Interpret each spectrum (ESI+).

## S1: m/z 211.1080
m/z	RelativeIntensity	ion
70.0656	0.09	C4H8N+
84.0810	0.02	C5H10N+
86.0601	0.02	C4H8NO+
94.0288	0.04	C5H4NO+
100.0757	0.04	C5H10NO+
105.0337	0.17	C7H5O+
110.0965	0.02	C7H12N+
117.1025	0.02
149.0602	0.22	C9H9O2+ (loss of CH6N2O)
153.1025	0.02	C8H13N2O+ (loss of C2H2O2)
165.1027	0.16	C9H13N2O+ (loss of CH2O2)
167.1182	0.03	C9H15N2O+ (loss of CO2)
179.0818	0.02	C9H11N2O2+ (loss of CH4O)
183.1135	0.03	C9H15N2O2+ (loss of CO)
193.0977	0.04	C10H13N2O2+ (loss of H2O)
193.1342	0.04
195.1122	0.02
211.1081	1.00	C10H15N2O3+ (precursor)
Result: Likely formula C10H14N2O3 ([M+H]+, ion C10H15N2O3+). (p = 0.76). Observed at 1.4 min.
Structure candidates for C10H14N2O3 [M+H]+, most likely first: Cyclic-Pro-hyp, O=C1C2CC(O)CN2C(=O)C2CCCN12 4% | 3-methyl-2-(1H-pyrrole-2-carbonylamino)butanoic acid, CC(C)C(NC(=O)c1ccc[nH]1)C(=O)O 4% | Pelopurin A, O=C1C2CCCN2C(=O)C2(O)CCCN12 3% | not listed 89%

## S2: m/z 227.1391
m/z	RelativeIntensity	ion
70.0655	0.50	C4H8N+
72.0811	0.19	C4H10N+
86.0602	0.56	C4H8NO+
86.0966	0.14	C5H12N+
97.0650	0.11	C6H9O+
100.1123	0.17	C6H14N+
114.0917	0.07	C6H12NO+
123.0808	0.10	C8H11O+
124.0763	0.23	C7H10NO+
127.0869	0.37	C6H11N2O+
128.0902	0.08
155.0814	0.12	C7H11N2O2+ (loss of C4H8O)
169.1335	0.18	C9H17N2O+ (loss of C2H2O2)
182.1181	0.13	C10H16NO2+ (loss of CH3NO)
199.1447	0.08	C10H19N2O2+ (loss of CO)
209.1294	0.14	C11H17N2O2+ (loss of H2O)
209.1642	0.10
227.1391	1.00	C11H19N2O3+ (precursor)
Result: Likely formula C11H18N2O3 ([M+H]+, ion C11H19N2O3+). (p = 0.92). Observed at 1.4 min.

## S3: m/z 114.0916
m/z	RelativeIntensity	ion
55.0548	0.04	C4H7+ (loss of C2H5NO)
58.0292	0.06	C2H4NO+ (loss of C4H8)
59.9521	0.01
60.0814	0.01	C3H10N+ (loss of C3H2O)
68.0497	0.02	C4H6N+ (loss of C2H6O)
69.0452	0.03
69.0703	0.15	C5H9+ (loss of CH3NO)
70.0656	0.04	C4H8N+ (loss of C2H4O)
71.0858	0.05	C5H11+ (loss of HNCO)
72.0810	0.13	C4H10N+ (loss of C2H2O)
72.9376	0.12
83.0494	0.18	C5H7O+ (loss of CH5N)
86.0602	0.03	C4H8NO+ (loss of C2H4)
96.0810	0.03	C6H10N+ (loss of H2O)
97.0648	0.07	C6H9O+ (loss of NH3)
97.1012	0.02
114.0916	1.00	C6H12NO+ (precursor)
Result: The ion is C6H12NO+. (p = 1.00). Observed at 1.4 min.

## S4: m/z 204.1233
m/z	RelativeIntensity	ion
59.9847	0.03
71.0753	0.03
81.0702	0.12	C6H9+
84.0810	0.04
109.0651	1.00	C7H9O+ (loss of C2H9NO3)
110.0685	0.06
111.0444	0.09	C6H7O2+ (loss of C3H11NO2)
123.0807	0.26	C8H11O+ (loss of CH7NO3)
127.0756	0.06	C7H11O2+ (loss of C2H7NO2)
137.0708	0.03
141.0918	0.13	C8H13O2+ (loss of CH5NO2)
160.0760	0.03
165.8849	0.03
169.0862	0.71	C9H13O3+ (loss of H2O + NH3)
170.0891	0.03
177.1043	0.03
178.9160	0.03
Result: Likely formula C9H14O4 ([M+NH4]+, ion C9H18NO4+). Class: Lactones. (p = 0.97). Observed at 1.4 min.
Structure candidates for C9H14O4 [M+NH4]+, most likely first: 3-(2,2-dimethyl-5-oxooxolan-3-yl)propanoic acid, CC1(C)OC(=O)CC1CCC(=O)O 6% | 3-hydroxy-5,5-dimethyl-3-(2-oxopropyl)oxolan-2-one, CC(=O)CC1(O)CC(C)(C)OC1=O 4% | not listed 90%

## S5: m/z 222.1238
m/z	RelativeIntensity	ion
70.0655	0.60	C4H8N+
80.0499	0.07	C5H6N+
101.0601	0.04	C5H9O2+
108.0444	0.05	C6H6NO+
109.0762	0.06	C6H9N2+
127.0869	1.00	C6H11N2O+ (loss of C5H5NO)
137.0712	0.04	C7H9N2O+ (loss of C4H7NO)
151.0867	0.04	C8H11N2O+ (loss of C3H5NO)
155.0819	0.20	C7H11N2O2+ (loss of C4H5N)
177.1027	0.43	C10H13N2O+ (loss of CH3NO)
177.1396	0.04
191.1184	0.06
195.1132	0.09	C10H15N2O2+ (loss of HCN)
203.1177	0.04
204.1388	0.05
205.0977	0.09	C11H13N2O2+ (loss of NH3)
205.1341	0.05
222.1267	0.23	C11H16N3O2+ (precursor)
Result: The ion is C11H16N3O2+. Class: Carboxylic acids and derivatives. (p = 0.97). Observed at 1.4 min.

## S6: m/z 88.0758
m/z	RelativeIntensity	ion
53.0391	0.07	C4H5+ (loss of H2O + NH3)
56.9653	0.05
60.0449	0.04
70.0655	1.00	C4H8N+ (loss of H2O)
71.0495	0.13	C4H7O+ (loss of NH3)
79.0180	0.02
88.0759	0.67	C4H10NO+ (precursor)
Result: Likely formula C4H9NO ([M+H]+, ion C4H10NO+). (p = 0.86). Observed at 1.4 min.
Structure candidates for C4H9NO [M+H]+, most likely first: 3-aminobut-3-en-2-ol, C=C(N)C(C)O 8% | 1-aminobut-3-en-1-ol, C=CCC(N)O 4% | 2-methylazetidin-2-ol, CC1(O)CCN1 4% | not listed 84%

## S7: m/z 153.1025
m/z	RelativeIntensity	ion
73.9211	0.02
84.0810	0.09	C5H10N+ (loss of C3H3NO)
86.0604	0.16	C4H8NO+ (loss of C4H5N)
108.0808	0.04	C7H10N+ (loss of CH3NO)
136.0764	0.05	C8H10NO+ (loss of NH3)
138.0790	0.06	C7H10N2O+•
143.0357	0.02
153.1025	1.00	C8H13N2O+ (precursor)
Result: The ion is C8H13N2O+. (p = 0.99). Observed at 1.4 min.

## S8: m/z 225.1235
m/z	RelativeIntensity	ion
70.0655	0.64	C4H8N+
84.0446	0.51	C4H6NO+
86.0966	1.00	C5H12N+
99.0554	0.09	C4H7N2O+
127.0505	0.19	C5H7N2O2+ (loss of C6H10O)
127.0870	0.37	C6H11N2O+ (loss of C5H6O2)
129.0661	0.10	C5H9N2O2+ (loss of C6H8O)
139.0868	0.09	C7H11N2O+ (loss of C4H6O2)
140.0710	0.26	C7H10NO2+ (loss of C4H7NO)
141.0663	0.08	C6H9N2O2+ (loss of C5H8O)
145.0612	0.06	C5H9N2O3+ (loss of C6H8)
155.0820	0.13	C7H11N2O2+ (loss of C4H6O)
165.1026	0.12	C9H13N2O+ (loss of C2H4O2)
169.1338	0.12	C9H17N2O+ (loss of C2O2)
197.1291	0.22	C10H17N2O2+ (loss of CO)
207.1131	0.06	C11H15N2O2+ (loss of H2O)
208.1450	0.06
225.1230	0.08	C11H17N2O3+ (precursor)
Result: The ion is C11H17N2O3+. (p = 0.99). Observed at 1.4 min.

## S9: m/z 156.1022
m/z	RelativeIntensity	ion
70.0655	0.27	C4H8N+ (loss of C4H6O2)
72.0812	0.35	C4H10N+ (loss of C4H4O2)
81.0702	0.10	C6H9+ (loss of C2H5NO2)
86.0969	0.09	C5H12N+ (loss of C3H2O2)
93.0700	0.20	C7H9+ (loss of CH5NO2)
95.0858	0.27	C7H11+ (loss of CH3NO2)
97.0650	0.33	C6H9O+ (loss of C2H5NO)
99.0442	0.16	C5H7O2+ (loss of C3H7N)
109.0648	0.08	C7H9O+ (loss of CH5NO)
110.0966	0.35	C7H12N+ (loss of CH2O2)
111.0806	0.12	C7H11O+ (loss of CH3NO)
113.1074	0.15
114.0552	0.08	C5H8NO2+ (loss of C3H6)
114.0917	0.13	C6H12NO+ (loss of C2H2O)
128.1075	0.38	C7H14NO+ (loss of CO)
138.0917	0.63	C8H12NO+ (loss of H2O)
139.0758	0.09	C8H11O2+ (loss of NH3)
156.1022	1.00	C8H14NO2+ (precursor)
Result: Likely formula C8H13NO2 ([M+H]+, ion C8H14NO2+). (p = 0.87). Observed at 1.5 min.

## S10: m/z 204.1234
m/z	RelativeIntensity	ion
70.0655	0.04
81.0701	0.12	C6H9+
97.0658	0.04
109.0651	1.00	C7H9O+ (loss of C2H9NO3)
110.0682	0.07
111.0442	0.08	C6H7O2+ (loss of C3H11NO2)
120.0812	0.17
123.0806	0.27	C8H11O+ (loss of CH7NO3)
127.0756	0.11	C7H11O2+ (loss of C2H7NO2)
132.0814	0.07
141.0914	0.16	C8H13O2+ (loss of CH5NO2)
142.0863	0.03
151.0751	0.04	C9H11O2+ (loss of 2 H2O + NH3)
163.0880	0.03
169.0861	0.77	C9H13O3+ (loss of H2O + NH3)
170.0900	0.06
177.1026	0.07
187.0974	0.05	C9H15O4+ (loss of NH3)
Result: The ion is C9H18NO4+. Class: Lactones. (p = 1.00). Observed at 1.5 min.

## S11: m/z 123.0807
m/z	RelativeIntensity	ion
67.0547	0.04	C5H7+ (loss of C3H4O)
79.0545	0.07	C6H7+ (loss of C2H4O)
81.0701	0.09	C6H9+ (loss of C2H2O)
95.0857	0.05	C7H11+ (loss of CO)
96.0443	0.05
96.0811	0.04
106.0656	0.04
123.0807	1.00	C8H11O+ (precursor)
Result: Likely formula C8H10O ([M+H]+, ion C8H11O+). (p = 0.96). Observed at 1.5 min.

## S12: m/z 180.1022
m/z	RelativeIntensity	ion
94.0291	0.12	C5H4NO+ (loss of C5H10O)
105.0339	0.34	C7H5O+ (loss of C3H9NO)
107.0494	1.00	C7H7O+ (loss of C3H7NO)
111.9685	0.15
114.0916	0.12	C6H12NO+ (loss of C4H2O)
120.0811	0.21	C8H10N+ (loss of C2H4O2)
121.0655	0.08	C8H9O+ (loss of C2H5NO)
123.0811	0.08	C8H11O+ (loss of C2H3NO)
135.0919	0.13
136.0760	0.08	C8H10NO+ (loss of C2H4O)
138.0918	0.12	C8H12NO+ (loss of C2H2O)
153.1024	0.16
162.0551	0.08
162.0915	0.07	C10H12NO+ (loss of H2O)
162.1277	0.13
163.0868	0.16
164.1072	0.15
180.1016	0.86	C10H14NO2+ (precursor)
Result: The ion is C10H14NO2+. (p = 1.00). Observed at 1.5 min.

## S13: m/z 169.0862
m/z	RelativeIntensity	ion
69.0339	0.06	C4H5O+
70.0655	0.13
81.0701	0.37	C6H9+ (loss of C3H4O3)
85.0652	0.05	C5H9O+ (loss of C4H4O2)
109.0651	1.00	C7H9O+ (loss of C2H4O2)
110.0603	0.06
111.0444	0.23	C6H7O2+ (loss of C3H6O)
123.0806	0.40	C8H11O+ (loss of CH2O2)
123.1168	0.04
124.0760	0.24
127.0757	0.14	C7H11O2+ (loss of C2H2O)
140.1081	0.05
150.0919	0.07
151.0504	0.06
151.0762	0.07	C9H11O2+ (loss of H2O)
151.0868	0.04
152.0704	0.08
169.0872	0.09	C9H13O3+ (precursor)
Result: Formula only (level 4): ion C9H13O3+; adduct uncertain. Possibly an in-source product of S10. Observed at 1.5 min.

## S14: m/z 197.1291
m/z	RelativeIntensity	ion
70.0656	0.08	C4H8N+
84.0446	0.69	C4H6NO+
84.0810	0.08	C5H10N+
86.0966	1.00	C5H12N+
98.0602	0.09	C5H8NO+ (loss of C5H9NO)
129.0659	0.12	C5H9N2O2+ (loss of C5H8)
138.0549	0.08	C7H8NO2+ (loss of C3H9N)
138.0919	0.14	C8H12NO+ (loss of C2H5NO)
141.0658	0.10	C6H9N2O2+ (loss of C4H8)
151.0865	0.09	C8H11N2O+ (loss of C2H6O)
152.0710	0.11	C8H10NO2+ (loss of C2H7N)
152.1078	0.23	C9H14NO+ (loss of CH3NO)
154.0863	0.14	C8H12NO2+ (loss of C2H5N)
169.1336	0.07	C9H17N2O+ (loss of CO)
178.1339	0.08
179.1181	0.21	C10H15N2O+ (loss of H2O)
180.1019	0.17	C10H14NO2+ (loss of NH3)
197.1292	0.52	C10H17N2O2+ (precursor)
Result: The ion is C10H17N2O2+. (p = 0.93). Observed at 1.5 min.

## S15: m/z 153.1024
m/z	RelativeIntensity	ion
59.0733	0.06
81.0700	0.05	C6H9+ (loss of C2H4N2O)
84.0809	0.19	C5H10N+ (loss of C3H3NO)
86.0602	0.26	C4H8NO+ (loss of C4H5N)
93.0700	0.14	C7H9+ (loss of CH4N2O)
94.0652	0.15	C6H8N+ (loss of C2H5NO)
98.0602	0.11	C5H8NO+ (loss of C3H5N)
108.0809	0.15	C7H10N+ (loss of CH3NO)
110.0608	0.08	C6H8NO+ (loss of C2H5N)
111.0807	0.22	C7H11O+ (loss of CH2N2)
111.0922	0.05	C6H11N2+ (loss of C2H2O)
112.0065	0.07
124.0760	0.09	C7H10NO+ (loss of CH3N)
126.0917	0.09	C7H12NO+ (loss of HCN)
130.0174	0.08
134.0602	0.05
136.0759	0.22	C8H10NO+ (loss of NH3)
153.1024	1.00	C8H13N2O+ (precursor)
Result: The ion is C8H13N2O+. (p = 1.00). Observed at 1.5 min.

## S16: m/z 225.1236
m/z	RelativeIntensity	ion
69.0338	0.04	C4H5O+
70.0654	0.14	C4H8N+
72.0812	0.43	C4H10N+
84.0446	0.49	C4H6NO+
86.0967	1.00	C5H12N+
98.0601	0.05	C5H8NO+
126.0552	0.05	C6H8NO2+ (loss of C5H9NO)
127.0505	0.12	C5H7N2O2+ (loss of C6H10O)
127.0872	0.04	C6H11N2O+ (loss of C5H6O2)
129.0662	0.07	C5H9N2O2+ (loss of C6H8O)
141.0661	0.08	C6H9N2O2+ (loss of C5H8O)
155.0815	0.05	C7H11N2O2+ (loss of C4H6O)
165.1021	0.06	C9H13N2O+ (loss of C2H4O2)
180.1020	0.07	C10H14NO2+ (loss of CH3NO)
197.1288	0.16	C10H17N2O2+ (loss of CO)
207.1136	0.07	C11H15N2O2+ (loss of H2O)
207.1498	0.05
225.1235	0.08	C11H17N2O3+ (precursor)
Result: Likely formula C11H16N2O3 ([M+H]+, ion C11H17N2O3+). (p = 0.76). Observed at 1.5 min.

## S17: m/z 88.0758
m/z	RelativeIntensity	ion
53.0392	0.08	C4H5+ (loss of H2O + NH3)
56.9653	0.05
60.0117	0.01
60.0450	0.04
70.0655	1.00	C4H8N+ (loss of H2O)
71.0495	0.14	C4H7O+ (loss of NH3)
88.0758	0.71	C4H10NO+ (precursor)
Result: Likely formula C4H9NO ([M+H]+, ion C4H10NO+). (p = 0.86). Observed at 1.5 min.
Structure candidates for C4H9NO [M+H]+, most likely first: 3-aminobut-3-en-2-ol, C=C(N)C(C)O 8% | 1-aminobut-3-en-1-ol, C=CCC(N)O 4% | 2-methylazetidin-2-ol, CC1(O)CCN1 4% | not listed 84%

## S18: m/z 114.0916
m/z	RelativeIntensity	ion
57.0341	0.11	C3H5O+ (loss of C3H7N)
57.0704	0.85	C4H9+ (loss of C2H3NO)
58.0292	0.07	C2H4NO+ (loss of C4H8)
60.0449	1.00	C2H6NO+ (loss of C4H6)
67.9719	0.06
69.0704	0.06	C5H9+ (loss of CH3NO)
70.0656	0.23	C4H8N+ (loss of C2H4O)
71.0500	0.06	C4H7O+ (loss of C2H5N)
72.0813	0.08	C4H10N+ (loss of C2H2O)
75.0444	0.07
85.0648	0.14	C5H9O+ (loss of CH3N)
88.0758	0.14	C4H10NO+ (loss of C2H2)
97.0653	0.33	C6H9O+ (loss of NH3)
98.0968	0.14
Result: The ion is C6H12NO+. (p = 1.00). Observed at 1.6 min.

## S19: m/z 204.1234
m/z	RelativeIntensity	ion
81.0701	0.10	C6H9+
103.9319	0.03
109.0650	1.00	C7H9O+ (loss of C2H9NO3)
110.0686	0.04
111.0443	0.08	C6H7O2+ (loss of C3H11NO2)
112.0396	0.05
120.0813	0.07
123.0806	0.24	C8H11O+ (loss of CH7NO3)
127.0751	0.07	C7H11O2+ (loss of C2H7NO2)
130.0502	0.17
140.1074	0.03
141.0912	0.11	C8H13O2+ (loss of CH5NO2)
151.0762	0.03
162.0912	0.04
169.0861	0.66	C9H13O3+ (loss of H2O + NH3)
170.0896	0.05
174.9105	0.03
187.0859	0.06
Result: Likely formula C9H14O4 ([M+NH4]+, ion C9H18NO4+). Class: Lactones. (p = 0.96). Observed at 1.6 min.
Structure candidates for C9H14O4 [M+NH4]+, most likely first: 3-(2,2-dimethyl-5-oxooxolan-3-yl)propanoic acid, CC1(C)OC(=O)CC1CCC(=O)O 6% | 3-hydroxy-5,5-dimethyl-3-(2-oxopropyl)oxolan-2-one, CC(=O)CC1(O)CC(C)(C)OC1=O 4% | not listed 90%

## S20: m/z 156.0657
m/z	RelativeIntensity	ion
68.0499	0.03
82.0655	0.06	C5H8N+ (loss of C2H2O3)
84.0444	0.02
86.0966	0.30
95.0855	0.04
96.0445	0.10	C5H6NO+ (loss of C2H4O2)
97.0649	0.06	C6H9O+ (loss of CHNO2)
99.0444	0.02
110.0602	0.15	C6H8NO+ (loss of CH2O2)
110.0963	0.02
111.0808	0.02
114.0554	0.04
114.0915	0.03
128.1073	0.04
138.0553	1.00	C7H8NO2+ (loss of H2O)
138.0915	0.11
139.0758	0.04
156.0662	0.08	C7H10NO3+ (precursor)
Result: Likely formula C7H9NO3 ([M+H]+, ion C7H10NO3+). (p = 0.95). Observed at 1.6 min.
Structure candidates for C7H9NO3 [M+H]+, most likely first: 3-(5-oxo-1,2-dihydropyrrol-4-yl)propanoic acid, O=C(O)CCC1=CCNC1=O 21% | 3-(5-methyl-1,3-oxazol-4-yl)propanoic acid, Cc1ocnc1CCC(=O)O 5% | not listed 74%

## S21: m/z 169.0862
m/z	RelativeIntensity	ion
70.0656	0.04
79.0545	0.06	C6H7+ (loss of C3H6O3)
81.0702	0.26	C6H9+ (loss of C3H4O3)
82.0655	0.04
95.0853	0.06	C7H11+ (loss of C2H2O3)
99.0804	0.05	C6H11O+ (loss of C3H2O2)
109.0650	1.00	C7H9O+ (loss of C2H4O2)
110.0682	0.04
111.0443	0.32	C6H7O2+ (loss of C3H6O)
123.0808	0.41	C8H11O+ (loss of CH2O2)
124.0760	0.28
124.0835	0.05
127.0756	0.14	C7H11O2+ (loss of C2H2O)
141.1018	0.08
146.0301	0.04
151.0762	0.07	C9H11O2+ (loss of H2O)
152.1074	0.05
169.0864	0.13	C9H13O3+ (precursor)
Result: The ion is C9H13O3+. (p = 1.00). Observed at 1.6 min.

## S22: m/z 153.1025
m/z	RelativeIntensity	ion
58.0654	0.04	C3H8N+ (loss of C5H5NO)
59.0735	0.06
70.0656	0.03	C4H8N+ (loss of C4H5NO)
84.0808	0.06	C5H10N+ (loss of C3H3NO)
93.0699	0.13	C7H9+ (loss of CH4N2O)
94.0653	0.21	C6H8N+ (loss of C2H5NO)
95.0493	0.03	C6H7O+ (loss of C2H6N2)
108.0810	0.05	C7H10N+ (loss of CH3NO)
110.0602	0.08	C6H8NO+ (loss of C2H5N)
110.0970	0.07	C7H12N+ (loss of HNCO)
111.0804	0.18	C7H11O+ (loss of CH2N2)
112.0068	0.05
124.0760	0.14	C7H10NO+ (loss of CH3N)
125.1073	0.03	C7H13N2+ (loss of CO)
130.0170	0.13
136.0760	0.10	C8H10NO+ (loss of NH3)
140.0342	0.04
153.1025	1.00	C8H13N2O+ (precursor)
Result: The ion is C8H13N2O+. (p = 1.00). Observed at 1.6 min.

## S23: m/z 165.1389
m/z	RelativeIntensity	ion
54.9336	0.01
60.0456	0.01
70.0655	0.01	C4H8N+ (loss of C6H9N)
85.9282	0.01
94.0287	0.01
105.0334	0.01
111.0924	0.01	C6H11N2+ (loss of C4H6)
120.0810	0.14	C8H10N+ (loss of C2H7N)
124.0761	0.01
134.0967	0.03	C9H12N+ (loss of CH5N)
137.0712	0.02
137.1079	0.04	C8H13N2+ (loss of C2H4)
138.0918	0.03
147.0560	0.01
147.0916	0.01
148.0758	0.01
148.1127	0.02	C10H14N+ (loss of NH3)
165.1389	1.00	C10H17N2+ (precursor)
Result: The ion is C10H17N2+. (p = 0.99). Observed at 1.6 min.

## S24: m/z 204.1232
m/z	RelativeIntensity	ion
70.0656	0.05
81.0701	0.14	C6H9+
109.0651	1.00	C7H9O+ (loss of C2H9NO3)
110.0683	0.05
111.0442	0.11	C6H7O2+ (loss of C3H11NO2)
118.0651	0.14
120.0813	0.06
123.0807	0.23	C8H11O+ (loss of CH7NO3)
127.0757	0.05	C7H11O2+ (loss of C2H7NO2)
131.1544	0.02
141.0909	0.13	C8H13O2+ (loss of CH5NO2)
159.0907	0.03
169.0862	0.70	C9H13O3+ (loss of H2O + NH3)
170.0896	0.04
187.0979	0.05
188.0712	0.09
188.1072	0.03
Result: The ion is C9H18NO4+. (p = 1.00). Observed at 1.7 min.

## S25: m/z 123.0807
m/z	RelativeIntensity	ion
67.0546	0.05	C5H7+ (loss of C3H4O)
79.0545	0.04	C6H7+ (loss of C2H4O)
81.0700	0.05	C6H9+ (loss of C2H2O)
82.0654	0.03
95.0856	0.04	C7H11+ (loss of CO)
96.0807	0.04
106.0657	0.03
107.0490	0.02	C7H7O+ (loss of CH4)
123.0807	1.00	C8H11O+ (precursor)
Result: Likely formula C8H10O ([M+H]+, ion C8H11O+). (p = 0.96). Observed at 1.7 min.

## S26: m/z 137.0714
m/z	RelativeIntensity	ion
68.0498	0.03
70.0654	0.03
81.0701	0.04	C6H9+ (loss of CN2O)
91.0542	0.03
92.0500	0.03
94.0289	0.03
94.0652	0.03
95.0604	0.04
108.0809	0.05
109.0653	0.04
110.0603	1.00	C6H8NO+ (loss of HCN)
119.0604	0.03
119.0859	0.03
124.0400	0.04
137.0713	0.66	C7H9N2O+ (precursor)
Result: The ion is C7H9N2O+. (p = 1.00). Observed at 1.7 min.

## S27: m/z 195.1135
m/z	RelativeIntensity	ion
70.0655	0.40	C4H8N+
89.0599	0.24
98.0601	0.68	C5H8NO+ (loss of C5H7NO)
108.0446	0.13	C6H6NO+ (loss of C4H9NO)
126.0551	0.18	C6H8NO2+ (loss of C4H7N)
135.0444	0.12	C8H7O2+ (loss of C2H8N2)
136.0765	0.36	C8H10NO+ (loss of C2H5NO)
149.0712	0.16	C8H9N2O+ (loss of C2H6O)
149.1073	0.14	C9H13N2+ (loss of CH2O2)
150.0917	0.52	C9H12NO+ (loss of CH3NO)
151.0867	0.22	C8H11N2O+ (loss of C2H4O)
153.1023	0.21	C8H13N2O+ (loss of C2H2O)
167.1182	0.25	C9H15N2O+ (loss of CO)
177.0661	0.13
177.1024	0.35	C10H13N2O+ (loss of H2O)
178.0867	0.30	C10H12NO2+ (loss of NH3)
178.1223	0.13
195.1129	1.00	C10H15N2O2+ (precursor)
Result: The ion is C10H15N2O2+. (p = 1.00). Observed at 1.8 min.

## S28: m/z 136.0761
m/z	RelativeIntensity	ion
73.0288	0.01
81.0453	0.01
91.0543	1.00	C7H7+ (loss of CH3NO)
92.0574	0.02
94.0654	0.02
108.0446	0.01
108.0808	0.02
109.0769	0.01
110.0602	0.05	C6H8NO+ (loss of C2H2)
116.0546	0.01
136.0761	0.67	C8H10NO+ (precursor)
Result: The ion is C8H10NO+. Class: Benzene and substituted derivatives. (p = 1.00). Observed at 1.8 min.

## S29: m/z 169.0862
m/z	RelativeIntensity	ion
69.0338	0.06	C4H5O+
70.0653	0.06
81.0701	0.32	C6H9+ (loss of C3H4O3)
84.0811	0.05
99.0806	0.06	C6H11O+ (loss of C3H2O2)
109.0650	1.00	C7H9O+ (loss of C2H4O2)
110.0604	0.07
111.0443	0.31	C6H7O2+ (loss of C3H6O)
123.0806	0.48	C8H11O+ (loss of CH2O2)
124.0759	0.10
127.0757	0.18	C7H11O2+ (loss of C2H2O)
127.0867	0.08
128.0194	0.05
141.1026	0.08
150.0913	0.08
151.0758	0.10	C9H11O2+ (loss of H2O)
152.1077	0.12
169.0876	0.14	C9H13O3+ (precursor)
Result: Likely formula C9H12O3 ([M+H]+, ion C9H13O3+). (p = 0.93). Observed at 1.8 min.
Structure candidates for C9H12O3 [M+H]+, most likely first: 3-methyl-2-(3-oxobutyl)-2H-furan-5-one, CC(=O)CCC1OC(=O)C=C1C 22% | 3,5-dimethyl-5-(2-oxopropyl)furan-2-one, CC(=O)CC1(C)C=C(C)C(=O)O1 10% | CC(=O)CCC1=C(C)COC1=O (in silico) 5% | not listed 63%

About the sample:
Source: Homo sapiens
Mass spectrometer: Q Exactive
Study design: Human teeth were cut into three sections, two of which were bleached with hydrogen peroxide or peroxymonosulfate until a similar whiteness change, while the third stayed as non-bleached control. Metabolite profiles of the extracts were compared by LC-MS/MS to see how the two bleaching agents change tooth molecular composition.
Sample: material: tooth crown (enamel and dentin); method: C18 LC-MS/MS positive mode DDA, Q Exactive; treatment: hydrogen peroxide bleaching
Project: phase 3 300 human teeth samples
Accession: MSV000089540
